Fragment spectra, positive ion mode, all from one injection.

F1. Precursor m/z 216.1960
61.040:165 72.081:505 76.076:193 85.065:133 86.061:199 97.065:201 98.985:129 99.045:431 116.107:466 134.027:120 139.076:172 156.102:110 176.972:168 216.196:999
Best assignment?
Ion formula C12H26NO2+; adduct and structure open. RT 0.5 min.
Peaks:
216.196: C12H26NO2+ (precursor)
99.045: C5H7O2+ (loss of C7H19N)
97.065: C6H9O+ (loss of C6H17NO)
85.065: C5H9O+ (loss of C7H17NO)

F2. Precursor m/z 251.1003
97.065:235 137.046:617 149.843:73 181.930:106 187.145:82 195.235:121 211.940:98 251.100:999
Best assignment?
Ion formula C10H16N2NaO4+; adduct and structure open. This ion alone may not settle the call. RT 0.9 min.
Peaks:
251.100: C10H16N2NaO4+ (precursor)
97.065: C6H9O+ (loss of C4H7N2NaO3)

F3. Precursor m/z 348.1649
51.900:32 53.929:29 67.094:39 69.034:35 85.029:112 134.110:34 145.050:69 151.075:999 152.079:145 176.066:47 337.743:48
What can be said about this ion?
Likely formula C15H22O8 ([M+NH4]+, ion C15H26NO8+). RT 1.0 min.
Peaks:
151.075: C9H11O2+ (loss of C6H15NO6)
145.050: C6H9O4+
85.029: C4H5O2+

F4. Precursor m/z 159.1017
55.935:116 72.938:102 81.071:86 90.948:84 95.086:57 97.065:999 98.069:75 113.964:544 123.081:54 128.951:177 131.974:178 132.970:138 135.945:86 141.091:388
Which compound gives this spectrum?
Likely formula C8H14O3 ([M+H]+, ion C8H15O3+). RT 1.1 min.
Peaks:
141.091: C8H13O2+ (loss of H2O)
123.081: C8H11O+ (loss of 2 H2O)
97.065: C6H9O+ (loss of C2H6O2)
95.086: C7H11+ (loss of CH2O2 + H2O)
81.071: C6H9+ (loss of C2H6O3)

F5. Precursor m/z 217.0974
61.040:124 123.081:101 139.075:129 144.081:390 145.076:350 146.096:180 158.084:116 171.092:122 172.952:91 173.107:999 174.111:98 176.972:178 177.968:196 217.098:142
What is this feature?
Likely formula C12H12N2O2 ([M+H]+, ion C12H13N2O2+). RT 1.2 min.
Peaks:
217.098: C12H13N2O2+ (precursor)
173.107: C11H13N2+ (loss of CO2)
171.092: C11H11N2+ (loss of CH2O2)
158.084: C10H10N2+•
146.096: C10H12N+ (loss of C2HNO2)
145.076: C9H9N2+ (loss of C3H4O2)
144.081: C10H10N+ (loss of C2H3NO2)
139.075: C8H11O2+ (loss of C4H2N2)
123.081: C8H11O+ (loss of C4H2N2O)

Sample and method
Source given for the study: Homo sapiens
Acquired on: Q Exactive
Study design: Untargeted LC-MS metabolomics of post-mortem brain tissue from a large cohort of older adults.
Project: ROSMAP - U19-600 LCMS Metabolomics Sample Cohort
Tags: brain
Accession: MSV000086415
